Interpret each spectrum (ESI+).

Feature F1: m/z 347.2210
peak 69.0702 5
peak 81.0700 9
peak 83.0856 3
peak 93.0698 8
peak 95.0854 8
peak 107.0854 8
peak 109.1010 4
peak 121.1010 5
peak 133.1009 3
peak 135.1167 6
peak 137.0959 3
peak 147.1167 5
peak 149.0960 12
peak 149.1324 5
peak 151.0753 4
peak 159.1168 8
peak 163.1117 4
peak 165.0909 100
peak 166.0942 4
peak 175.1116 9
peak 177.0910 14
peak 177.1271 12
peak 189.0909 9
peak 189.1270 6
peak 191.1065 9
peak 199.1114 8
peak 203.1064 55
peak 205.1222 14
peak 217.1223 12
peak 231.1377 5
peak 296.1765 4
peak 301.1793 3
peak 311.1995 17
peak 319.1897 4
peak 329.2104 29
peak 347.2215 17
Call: Likely formula C21H30O4 ([M+H]+, ion C21H31O4+). RT 328 s.
Possible structures for C21H30O4 [M+H]+ (probability): Cc1c(C)c2c(c(C)c1O)C=CC(C)(CCCC(C)CCC(=O)O)O2 (in silico), p=0.13; none of these, p=0.87
Assigned peaks: 69.0702 = C5H9+; 81.0700 = C6H9+; 93.0698 = C7H9+; 95.0854 = C7H11+; 107.0854 = C8H11+; 135.1167 = C10H15+; 147.1167 = C11H15+; 149.0960 = C10H13O+ loss of C11H18O3; 149.1324 = C11H17+ loss of C10H14O4; 159.1168 = C12H15+ loss of C9H16O4; 163.1117 = C11H15O+ loss of C10H16O3; 165.0909 = C10H13O2+ loss of C11H18O2; 175.1116 = C12H15O+ loss of C9H16O3; 177.0910 = C11H13O2+ loss of C10H18O2; 177.1271 = C12H17O+ loss of C9H14O3; 189.0909 = C12H13O2+ loss of C9H18O2; 189.1270 = C13H17O+ loss of C8H14O3; 191.1065 = C12H15O2+ loss of C9H16O2; 199.1114 = C14H15O+ loss of C7H16O3; 203.1064 = C13H15O2+ loss of C8H16O2; 205.1222 = C13H17O2+ loss of C8H14O2; 217.1223 = C14H17O2+ loss of C7H14O2; 231.1377 = C15H19O2+ loss of C6H12O2; 311.1995 = C21H27O2+ loss of 2 H2O; 319.1897 = C19H27O4+ loss of C2H4; 329.2104 = C21H29O3+ loss of H2O; 347.2215 = C21H31O4+ (precursor)

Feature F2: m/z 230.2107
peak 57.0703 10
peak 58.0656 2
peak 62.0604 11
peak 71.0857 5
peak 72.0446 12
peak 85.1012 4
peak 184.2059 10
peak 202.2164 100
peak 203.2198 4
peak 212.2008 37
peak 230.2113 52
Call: Likely formula C13H27NO2 ([M+H]+, ion C13H28NO2+). RT 329 s.
Assigned peaks: 57.0703 = C4H9+ loss of C9H19NO2; 62.0604 = C2H8NO+ loss of C11H20O; 71.0857 = C5H11+ loss of C8H17NO2; 72.0446 = C3H6NO+ loss of C10H22O; 85.1012 = C6H13+ loss of C7H15NO2; 184.2059 = C12H26N+ loss of CH2O2; 202.2164 = C12H28NO+ loss of CO; 212.2008 = C13H26NO+ loss of H2O; 230.2113 = C13H28NO2+ (precursor)

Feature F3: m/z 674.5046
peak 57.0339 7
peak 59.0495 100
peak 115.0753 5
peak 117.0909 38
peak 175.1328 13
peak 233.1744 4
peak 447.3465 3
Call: C33H68O12, seen as [M+NH4]+; assigned to PPG (11), CC(O)COC(C)COC(C)COC(C)COC(C)COC(C)COC(C)COC(C)COC(C)COC(C)COC(C)CO. Class: Organooxygen compounds. RT 331 s.
Possible structures for C33H68O12 [M+NH4]+ (probability): PPG (11), CC(O)COC(C)COC(C)COC(C)COC(C)COC(C)COC(C)COC(C)COC(C)COC(C)COC(C)CO, p=0.94; none of these, p=0.06
Assigned peaks: 57.0339 = C3H5O+; 59.0495 = C3H7O+; 115.0753 = C6H11O2+; 117.0909 = C6H13O2+; 175.1328 = C9H19O3+; 233.1744 = C12H25O4+

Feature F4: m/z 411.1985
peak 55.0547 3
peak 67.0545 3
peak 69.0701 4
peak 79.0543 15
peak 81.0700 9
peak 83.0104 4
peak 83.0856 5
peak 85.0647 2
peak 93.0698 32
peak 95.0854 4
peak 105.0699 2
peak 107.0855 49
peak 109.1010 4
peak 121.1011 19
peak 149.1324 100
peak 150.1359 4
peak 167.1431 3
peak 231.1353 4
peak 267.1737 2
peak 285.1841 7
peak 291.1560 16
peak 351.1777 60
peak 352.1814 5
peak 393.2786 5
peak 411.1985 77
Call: Likely formula C19H32O8 ([M+Na]+, ion C19H32NaO8+). Class: Carboxylic acids and derivatives. RT 332 s.
Assigned peaks: 69.0701 = C5H9+; 79.0543 = C6H7+; 81.0700 = C6H9+; 83.0104 = C2H4NaO2+; 83.0856 = C6H11+; 93.0698 = C7H9+; 95.0854 = C7H11+; 107.0855 = C8H11+; 109.1010 = C8H13+; 149.1324 = C11H17+; 291.1560 = C15H24NaO4+ loss of C4H8O4; 351.1777 = C17H28NaO6+ loss of C2H4O2; 411.1985 = C19H32NaO8+ (precursor)

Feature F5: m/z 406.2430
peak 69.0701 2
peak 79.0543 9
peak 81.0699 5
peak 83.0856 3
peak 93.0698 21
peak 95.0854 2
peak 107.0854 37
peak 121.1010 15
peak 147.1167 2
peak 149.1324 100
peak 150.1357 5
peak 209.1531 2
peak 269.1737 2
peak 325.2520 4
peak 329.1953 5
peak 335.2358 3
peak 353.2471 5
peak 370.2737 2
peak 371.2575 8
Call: Likely formula C19H32O8 ([M+NH4]+, ion C19H36NO8+). Class: Carboxylic acids and derivatives. RT 332 s.
Assigned peaks: 79.0543 = C6H7+; 81.0699 = C6H9+; 93.0698 = C7H9+; 107.0854 = C8H11+; 149.1324 = C11H17+; 329.1953 = C17H29O6+ loss of C2H7NO2

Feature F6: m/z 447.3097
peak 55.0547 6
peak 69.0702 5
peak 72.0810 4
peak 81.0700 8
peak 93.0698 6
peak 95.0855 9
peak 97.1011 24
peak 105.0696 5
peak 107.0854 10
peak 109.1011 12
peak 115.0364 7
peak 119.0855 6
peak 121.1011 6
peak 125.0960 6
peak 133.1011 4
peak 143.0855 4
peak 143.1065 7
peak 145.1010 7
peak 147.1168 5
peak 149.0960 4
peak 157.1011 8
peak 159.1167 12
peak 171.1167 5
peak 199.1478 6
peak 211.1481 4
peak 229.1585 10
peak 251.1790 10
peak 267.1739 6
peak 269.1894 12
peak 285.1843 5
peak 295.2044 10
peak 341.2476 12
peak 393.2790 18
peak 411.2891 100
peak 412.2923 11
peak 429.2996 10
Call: Ion formula C27H43O5+; adduct and structure open. Class: Steroids and steroid derivatives. RT 333 s.
Assigned peaks: 55.0547 = C4H7+; 69.0702 = C5H9+; 81.0700 = C6H9+; 93.0698 = C7H9+; 95.0855 = C7H11+; 97.1011 = C7H13+; 105.0696 = C8H9+; 107.0854 = C8H11+; 109.1011 = C8H13+; 119.0855 = C9H11+; 125.0960 = C8H13O+; 133.1011 = C10H13+; 143.0855 = C11H11+; 143.1065 = C8H15O2+; 145.1010 = C11H13+; 147.1168 = C11H15+; 149.0960 = C10H13O+; 157.1011 = C12H13+; 159.1167 = C12H15+; 171.1167 = C13H15+; 199.1478 = C15H19+; 229.1585 = C16H21O+; 269.1894 = C19H25O+ loss of C8H18O4; 285.1843 = C19H25O2+ loss of C8H18O3; 341.2476 = C23H33O2+ loss of C4H10O3; 393.2790 = C27H37O2+ loss of 3 H2O; 411.2891 = C27H39O3+ loss of 2 H2O; 429.2996 = C27H41O4+ loss of H2O

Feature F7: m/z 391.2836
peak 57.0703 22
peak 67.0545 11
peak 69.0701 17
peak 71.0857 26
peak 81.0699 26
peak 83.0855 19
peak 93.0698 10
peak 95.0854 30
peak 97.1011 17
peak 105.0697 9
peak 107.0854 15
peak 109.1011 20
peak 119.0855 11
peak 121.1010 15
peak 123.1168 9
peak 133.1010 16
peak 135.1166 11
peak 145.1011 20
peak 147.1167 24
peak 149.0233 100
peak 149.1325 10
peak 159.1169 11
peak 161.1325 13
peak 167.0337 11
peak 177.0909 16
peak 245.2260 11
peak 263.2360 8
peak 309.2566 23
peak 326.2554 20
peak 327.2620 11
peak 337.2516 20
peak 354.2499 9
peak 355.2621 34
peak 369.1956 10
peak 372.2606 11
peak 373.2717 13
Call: Ion formula C24H39O4+; adduct and structure open. RT 335 s.
Assigned peaks: 57.0703 = C4H9+; 67.0545 = C5H7+; 69.0701 = C5H9+; 71.0857 = C5H11+; 81.0699 = C6H9+; 83.0855 = C6H11+; 93.0698 = C7H9+; 95.0854 = C7H11+; 97.1011 = C7H13+; 105.0697 = C8H9+; 107.0854 = C8H11+; 109.1011 = C8H13+; 119.0855 = C9H11+; 123.1168 = C9H15+; 133.1010 = C10H13+; 135.1166 = C10H15+; 145.1011 = C11H13+; 147.1167 = C11H15+; 149.0233 = C8H5O3+; 149.1325 = C11H17+; 159.1169 = C12H15+; 161.1325 = C12H17+; 167.0337 = C8H7O4+; 177.0909 = C11H13O2+; 245.2260 = C18H29+ loss of C6H10O4; 263.2360 = C18H31O+ loss of C6H8O3; 309.2566 = C23H33+ loss of CH6O4; 337.2516 = C24H33O+ loss of 3 H2O; 355.2621 = C24H35O2+ loss of 2 H2O; 373.2717 = C24H37O3+ loss of H2O

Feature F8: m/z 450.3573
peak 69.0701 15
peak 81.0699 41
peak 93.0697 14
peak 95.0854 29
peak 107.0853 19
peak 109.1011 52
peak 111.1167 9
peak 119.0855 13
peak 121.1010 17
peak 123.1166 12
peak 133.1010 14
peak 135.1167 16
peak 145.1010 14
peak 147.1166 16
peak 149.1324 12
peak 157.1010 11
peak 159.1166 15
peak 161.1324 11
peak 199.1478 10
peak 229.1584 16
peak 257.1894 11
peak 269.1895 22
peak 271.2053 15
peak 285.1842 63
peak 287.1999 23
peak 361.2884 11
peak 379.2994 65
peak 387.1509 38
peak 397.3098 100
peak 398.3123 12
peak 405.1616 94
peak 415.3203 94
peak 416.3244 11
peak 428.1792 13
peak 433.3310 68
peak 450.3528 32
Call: Likely formula C27H44O4 ([M+NH4]+, ion C27H48NO4+). RT 336 s.
Possible structures for C27H44O4 [M+NH4]+ (probability): Calcitetrol, C=C1C(=CC=C2CCCC3(C)C2CCC3C(C)CCC(O)C(C)(C)O)CC(O)CC1O, p=0.14; CC(C)=CCCC(CO)C1CCC2C3=CC(O)C4(O)CC(O)CCC4(C)C3CCC21C, p=0.05; 2,22-dideoxyecdysone, CC(CCCC(C)(C)O)C1CCC2(O)C3=CC(=O)C4CC(O)CCC4(C)C3CCC12C, p=0.04; 1-alpha-25,26-dihydroxy-vitamin D3, C=C1C(=CC=C2CCCC3(C)C2CCC3C(C)CCCC(C)(O)CO)CC(O)CC1O, p=0.03; none of these, p=0.74
Assigned peaks: 69.0701 = C5H9+; 81.0699 = C6H9+; 93.0697 = C7H9+; 95.0854 = C7H11+; 107.0853 = C8H11+; 109.1011 = C8H13+; 111.1167 = C8H15+; 119.0855 = C9H11+; 123.1166 = C9H15+; 133.1010 = C10H13+; 135.1167 = C10H15+; 145.1010 = C11H13+; 147.1166 = C11H15+; 149.1324 = C11H17+; 157.1010 = C12H13+; 159.1166 = C12H15+; 161.1324 = C12H17+; 199.1478 = C15H19+; 229.1584 = C16H21O+; 361.2884 = C27H37+ loss of H11NO4; 379.2994 = C27H39O+ loss of H9NO3; 397.3098 = C27H41O2+ loss of 2 H2O + NH3; 415.3203 = C27H43O3+ loss of H2O + NH3; 433.3310 = C27H45O4+ loss of NH3; 450.3528 = C27H48NO4+ (precursor)

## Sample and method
Organism: Homo sapiens
Mass spectrometer: Q Exactive
Study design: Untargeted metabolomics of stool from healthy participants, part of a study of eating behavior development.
Sample metadata: extract: ethanol-water (9:1); clinical group: healthy; method: C18 RP-UHPLC, Q Exactive, positive mode; material: stool
Dataset: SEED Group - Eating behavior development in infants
